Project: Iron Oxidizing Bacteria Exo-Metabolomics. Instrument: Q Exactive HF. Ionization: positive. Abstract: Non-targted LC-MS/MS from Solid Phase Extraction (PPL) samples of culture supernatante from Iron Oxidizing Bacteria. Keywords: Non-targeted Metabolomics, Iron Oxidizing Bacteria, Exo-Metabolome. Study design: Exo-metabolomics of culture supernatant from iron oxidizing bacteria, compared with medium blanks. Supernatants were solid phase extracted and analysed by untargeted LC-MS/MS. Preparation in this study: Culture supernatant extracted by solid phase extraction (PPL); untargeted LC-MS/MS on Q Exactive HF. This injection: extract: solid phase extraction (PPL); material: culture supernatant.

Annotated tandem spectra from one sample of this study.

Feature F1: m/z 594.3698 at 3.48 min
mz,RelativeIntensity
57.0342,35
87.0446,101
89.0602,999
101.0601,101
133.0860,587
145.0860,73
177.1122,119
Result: Likely formula C25H52O14 ([M+NH4]+, ion C25H56NO14+). Class: Glycerolipids.
Fragment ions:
  m/z 177.1122 C8H17O4+
  m/z 145.0860 C7H13O3+
  m/z 133.0860 C6H13O3+
  m/z 101.0601 C5H9O2+
  m/z 89.0602 C4H9O2+
  m/z 87.0446 C4H7O2+
Candidates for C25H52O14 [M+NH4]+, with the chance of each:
  OCCOCCOCCOCCOCCOCCOCC(O)COCCOCCOCCOCCOCCO (in silico) (7%)
  OCCOCCOCCOCCOCCOCCOCCOCCOCCOCCOCCOCC(O)CO (in silico) (5%)
  COC(O)COCCOCCOCCOCCOCCOCCOCCOCCOCCOCCOCCO (4%)
  OCCOCCOCCOCCOCCOCCOCCOCC(O)COCCOCCOCCOCCO (in silico) (3%)
  other (81%)

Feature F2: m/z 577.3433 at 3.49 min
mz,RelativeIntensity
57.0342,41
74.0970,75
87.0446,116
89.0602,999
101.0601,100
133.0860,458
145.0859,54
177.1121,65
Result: Ion formula C25H53O14+; adduct and structure open.
Fragment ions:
  m/z 177.1121 C8H17O4+
  m/z 145.0859 C7H13O3+
  m/z 133.0860 C6H13O3+
  m/z 101.0601 C5H9O2+
  m/z 89.0602 C4H9O2+
  m/z 87.0446 C4H7O2+
  m/z 57.0342 C3H5O+

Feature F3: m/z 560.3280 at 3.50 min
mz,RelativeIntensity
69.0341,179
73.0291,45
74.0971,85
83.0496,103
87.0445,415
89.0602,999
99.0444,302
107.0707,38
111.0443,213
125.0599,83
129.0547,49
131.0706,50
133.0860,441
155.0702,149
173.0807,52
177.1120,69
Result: Likely formula C24H46O13 ([M+NH4]+, ion C24H50NO13+).
Fragment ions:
  m/z 177.1120 C8H17O4+
  m/z 173.0807 C8H13O4+
  m/z 155.0702 C8H11O3+
  m/z 133.0860 C6H13O3+
  m/z 131.0706 C6H11O3+
  m/z 129.0547 C6H9O3+
  m/z 125.0599 C7H9O2+
  m/z 111.0443 C6H7O2+
  m/z 99.0444 C5H7O2+
  m/z 89.0602 C4H9O2+
  m/z 87.0445 C4H7O2+
  m/z 83.0496 C5H7O+
  m/z 73.0291 C3H5O2+
  m/z 69.0341 C4H5O+

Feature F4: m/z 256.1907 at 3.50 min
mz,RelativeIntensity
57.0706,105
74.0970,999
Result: Ion formula C14H26NO3+; adduct and structure open.
Fragment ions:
  m/z 74.0970 C4H12N+
  m/z 57.0706 C4H9+

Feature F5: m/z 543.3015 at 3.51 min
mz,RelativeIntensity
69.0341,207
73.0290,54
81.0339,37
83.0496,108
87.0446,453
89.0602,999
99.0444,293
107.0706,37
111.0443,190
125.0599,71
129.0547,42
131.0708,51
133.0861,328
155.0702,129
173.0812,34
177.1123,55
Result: Ion formula C24H47O13+; adduct and structure open.
Fragment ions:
  m/z 177.1123 C8H17O4+
  m/z 155.0702 C8H11O3+
  m/z 133.0861 C6H13O3+
  m/z 131.0708 C6H11O3+
  m/z 129.0547 C6H9O3+
  m/z 125.0599 C7H9O2+
  m/z 111.0443 C6H7O2+
  m/z 99.0444 C5H7O2+
  m/z 89.0602 C4H9O2+
  m/z 87.0446 C4H7O2+
  m/z 83.0496 C5H7O+
  m/z 73.0290 C3H5O2+
  m/z 69.0341 C4H5O+

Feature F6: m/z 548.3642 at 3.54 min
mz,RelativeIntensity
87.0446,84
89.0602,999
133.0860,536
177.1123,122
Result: Likely formula C24H50O12 ([M+NH4]+, ion C24H54NO12+). Class: Organooxygen compounds.
Fragment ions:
  m/z 177.1123 C8H17O4+
  m/z 133.0860 C6H13O3+
  m/z 89.0602 C4H9O2+
  m/z 87.0446 C4H7O2+
Candidates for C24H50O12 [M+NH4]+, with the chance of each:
  CCOCCOCCOCCOCCOCCOCCOCCOCCOCCOCCOCCO (in silico) (13%)
  other (87%)

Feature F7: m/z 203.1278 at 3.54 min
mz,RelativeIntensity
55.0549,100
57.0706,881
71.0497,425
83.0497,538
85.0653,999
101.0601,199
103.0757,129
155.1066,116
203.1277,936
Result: Ion formula C10H19O4+; adduct and structure open.
Fragment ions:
  m/z 203.1277 precursor
  m/z 155.1066 C9H15O2+ (CH4O2 lost)
  m/z 103.0757 C5H11O2+
  m/z 101.0601 C5H9O2+
  m/z 85.0653 C5H9O+
  m/z 83.0497 C5H7O+
  m/z 71.0497 C4H7O+
  m/z 57.0706 C4H9+
  m/z 55.0549 C4H7+

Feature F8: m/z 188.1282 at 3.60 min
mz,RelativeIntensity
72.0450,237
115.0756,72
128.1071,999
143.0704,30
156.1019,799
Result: Ion formula C9H18NO3+; adduct and structure open.
Fragment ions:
  m/z 156.1019 C8H14NO2+ (CH4O lost)
  m/z 128.1071 C7H14NO+ (C2H4O2 lost)
  m/z 115.0756 C6H11O2+ (C3H7NO lost)
  m/z 72.0450 C3H6NO+

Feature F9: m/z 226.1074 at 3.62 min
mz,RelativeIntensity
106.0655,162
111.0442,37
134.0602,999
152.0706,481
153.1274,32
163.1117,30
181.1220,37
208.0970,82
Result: Likely formula C11H15NO4 ([M+H]+, ion C11H16NO4+).
Fragment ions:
  m/z 208.0970 C11H14NO3+ (H2O lost)
  m/z 152.0706 C8H10NO2+ (C3H6O2 lost)
  m/z 134.0602 C8H8NO+ (C3H8O3 lost)
  m/z 106.0655 C7H8N+

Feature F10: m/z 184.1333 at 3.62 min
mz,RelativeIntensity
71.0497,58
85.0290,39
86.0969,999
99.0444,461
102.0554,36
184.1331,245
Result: Ion formula C10H18NO2+; adduct and structure open.
Fragment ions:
  m/z 184.1331 precursor
  m/z 99.0444 C5H7O2+ (C5H11N lost)
  m/z 86.0969 C5H12N+ (C5H6O2 lost)
  m/z 71.0497 C4H7O+

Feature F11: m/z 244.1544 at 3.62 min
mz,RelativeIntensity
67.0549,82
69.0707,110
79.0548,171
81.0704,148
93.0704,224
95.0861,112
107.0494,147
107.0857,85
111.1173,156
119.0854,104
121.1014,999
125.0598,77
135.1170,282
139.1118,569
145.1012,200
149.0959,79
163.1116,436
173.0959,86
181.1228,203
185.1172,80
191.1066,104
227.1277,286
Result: Ion formula C12H22NO4+; adduct and structure open.
Fragment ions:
  m/z 227.1277 C12H19O4+ (NH3 lost)
  m/z 191.1066 C12H15O2+ (2 H2O + NH3 lost)
  m/z 185.1172 C10H17O3+ (C2H5NO lost)
  m/z 181.1228 C11H17O2+ (CH5NO2 lost)
  m/z 173.0959 C12H13O+ (H9NO3 lost)
  m/z 163.1116 C11H15O+ (CH7NO3 lost)
  m/z 149.0959 C10H13O+ (C2H9NO3 lost)
  m/z 145.1012 C11H13+ (CH9NO4 lost)
  m/z 139.1118 C9H15O+
  m/z 135.1170 C10H15+
  m/z 125.0598 C7H9O2+
  m/z 121.1014 C9H13+
  m/z 119.0854 C9H11+
  m/z 111.1173 C8H15+
  m/z 107.0857 C8H11+
  m/z 107.0494 C7H7O+
  m/z 95.0861 C7H11+
  m/z 93.0704 C7H9+
  m/z 81.0704 C6H9+
  m/z 79.0548 C6H7+
  m/z 69.0707 C5H9+
  m/z 67.0549 C5H7+

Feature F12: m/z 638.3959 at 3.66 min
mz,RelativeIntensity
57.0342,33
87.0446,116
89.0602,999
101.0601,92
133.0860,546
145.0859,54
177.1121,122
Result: Likely formula C27H56O15 ([M+NH4]+, ion C27H60NO15+). Class: Glycerolipids.
Fragment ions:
  m/z 177.1121 C8H17O4+
  m/z 145.0859 C7H13O3+
  m/z 133.0860 C6H13O3+
  m/z 101.0601 C5H9O2+
  m/z 89.0602 C4H9O2+
  m/z 87.0446 C4H7O2+
Candidates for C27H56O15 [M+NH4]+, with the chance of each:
  OCCOCCOCCOCCOCCOCCOCCOCCOCCOCCOCCOCOCCOCCO (11%)
  OCCOCCOCCOCCOCCOCCOCC(O)COCCOCCOCCOCCOCCOCCO (in silico) (10%)
  other (79%)

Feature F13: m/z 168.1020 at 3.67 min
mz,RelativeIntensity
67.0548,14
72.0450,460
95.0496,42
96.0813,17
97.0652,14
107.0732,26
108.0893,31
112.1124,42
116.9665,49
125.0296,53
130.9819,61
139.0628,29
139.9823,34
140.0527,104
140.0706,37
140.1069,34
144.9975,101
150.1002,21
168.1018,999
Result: Likely formula C9H13NO2 ([M+H]+, ion C9H14NO2+).
Fragment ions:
  m/z 168.1018 precursor
  m/z 140.1069 C8H14NO+ (CO lost)
  m/z 140.0706 C7H10NO2+ (C2H4 lost)
  m/z 112.1124 C7H14N+ (C2O2 lost)
  m/z 95.0496 C6H7O+ (C3H7NO lost)
  m/z 72.0450 C3H6NO+ (C6H8O lost)

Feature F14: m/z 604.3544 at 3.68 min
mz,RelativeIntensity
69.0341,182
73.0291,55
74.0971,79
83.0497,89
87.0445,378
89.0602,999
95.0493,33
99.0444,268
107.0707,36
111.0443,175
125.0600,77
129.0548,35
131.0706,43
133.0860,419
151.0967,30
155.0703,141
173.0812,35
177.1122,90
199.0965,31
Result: Likely formula C26H50O14 ([M+NH4]+, ion C26H54NO14+).
Fragment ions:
  m/z 177.1122 C8H17O4+
  m/z 155.0703 C8H11O3+
  m/z 133.0860 C6H13O3+
  m/z 131.0706 C6H11O3+
  m/z 125.0600 C7H9O2+
  m/z 111.0443 C6H7O2+
  m/z 99.0444 C5H7O2+
  m/z 89.0602 C4H9O2+
  m/z 87.0445 C4H7O2+
  m/z 83.0497 C5H7O+
  m/z 73.0291 C3H5O2+
  m/z 69.0341 C4H5O+

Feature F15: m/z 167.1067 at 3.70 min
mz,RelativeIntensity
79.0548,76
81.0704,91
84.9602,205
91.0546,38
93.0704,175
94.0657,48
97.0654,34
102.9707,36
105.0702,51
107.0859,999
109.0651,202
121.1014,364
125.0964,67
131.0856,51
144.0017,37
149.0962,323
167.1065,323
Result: Ion formula C10H15O2+; adduct and structure open.
Fragment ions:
  m/z 167.1065 precursor
  m/z 149.0962 C10H13O+ (H2O lost)
  m/z 131.0856 C10H11+ (2 H2O lost)
  m/z 125.0964 C8H13O+ (C2H2O lost)
  m/z 121.1014 C9H13+ (CH2O2 lost)
  m/z 109.0651 C7H9O+ (C3H6O lost)
  m/z 107.0859 C8H11+ (C2H4O2 lost)
  m/z 105.0702 C8H9+ (C2H6O2 lost)
  m/z 93.0704 C7H9+ (C3H6O2 lost)
  m/z 81.0704 C6H9+ (C4H6O2 lost)
  m/z 79.0548 C6H7+ (C4H8O2 lost)

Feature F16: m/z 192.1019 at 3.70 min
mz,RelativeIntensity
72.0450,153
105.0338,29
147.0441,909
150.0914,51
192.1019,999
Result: Ion formula C11H14NO2+; adduct and structure open.
Fragment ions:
  m/z 192.1019 precursor
  m/z 150.0914 C9H12NO+ (C2H2O lost)
  m/z 147.0441 C9H7O2+ (C2H7N lost)
  m/z 72.0450 C3H6NO+

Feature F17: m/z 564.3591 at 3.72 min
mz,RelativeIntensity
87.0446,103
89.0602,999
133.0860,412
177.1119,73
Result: Tentative: dodecaethylene glycol (C24H50O13, [M+NH4]+), OCCOCCOCCOCCOCCOCCOCCOCCOCCOCCOCCOCCO, or a close isomer. Belongs to Organic oxygen compounds > Organooxygen compounds.
Fragment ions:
  m/z 177.1119 C8H17O4+
  m/z 133.0860 C6H13O3+
  m/z 89.0602 C4H9O2+
  m/z 87.0446 C4H7O2+

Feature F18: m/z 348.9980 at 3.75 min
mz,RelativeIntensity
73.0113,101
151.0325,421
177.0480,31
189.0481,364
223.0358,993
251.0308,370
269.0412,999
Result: Likely formula C11H12N2O5S3 ([M+H]+, ion C11H13N2O5S3+). Class: Carboxylic acids and derivatives.
Fragment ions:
  m/z 269.0412 C11H13N2O2S2+ (SO3 lost)
  m/z 251.0308 C11H11N2OS2+ (H2O4S lost)
  m/z 223.0358 C10H11N2S2+
  m/z 189.0481 C10H9N2S+
  m/z 151.0325 C7H7N2S+
  m/z 73.0113 C3H5S+

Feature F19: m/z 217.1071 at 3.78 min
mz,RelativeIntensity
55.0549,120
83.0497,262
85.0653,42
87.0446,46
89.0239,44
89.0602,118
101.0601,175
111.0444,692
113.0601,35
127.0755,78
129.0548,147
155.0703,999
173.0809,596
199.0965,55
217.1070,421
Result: Ion formula C10H17O5+; adduct and structure open.
Fragment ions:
  m/z 217.1070 precursor
  m/z 199.0965 C10H15O4+ (H2O lost)
  m/z 173.0809 C8H13O4+ (C2H4O lost)
  m/z 155.0703 C8H11O3+ (C2H6O2 lost)
  m/z 129.0548 C6H9O3+ (C4H8O2 lost)
  m/z 127.0755 C7H11O2+ (C3H6O3 lost)
  m/z 111.0444 C6H7O2+
  m/z 101.0601 C5H9O2+
  m/z 89.0602 C4H9O2+
  m/z 89.0239 C3H5O3+
  m/z 87.0446 C4H7O2+
  m/z 85.0653 C5H9O+
  m/z 83.0497 C5H7O+
  m/z 55.0549 C4H7+

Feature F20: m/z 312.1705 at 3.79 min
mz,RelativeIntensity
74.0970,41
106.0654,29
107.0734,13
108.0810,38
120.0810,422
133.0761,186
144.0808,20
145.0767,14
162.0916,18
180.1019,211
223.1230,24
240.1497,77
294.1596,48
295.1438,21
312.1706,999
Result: Ion formula C18H22N3O2+; adduct and structure open. Class: Benzene and substituted derivatives.
Fragment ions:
  m/z 312.1706 precursor
  m/z 240.1497 C15H18N3+ (C3H4O2 lost)
  m/z 223.1230 C15H15N2+ (C3H7NO2 lost)
  m/z 180.1019 C10H14NO2+
  m/z 162.0916 C10H12NO+
  m/z 144.0808 C10H10N+
  m/z 133.0761 C8H9N2+
  m/z 120.0810 C8H10N+
  m/z 108.0810 C7H10N+
  m/z 106.0654 C7H8N+
  m/z 74.0970 C4H12N+
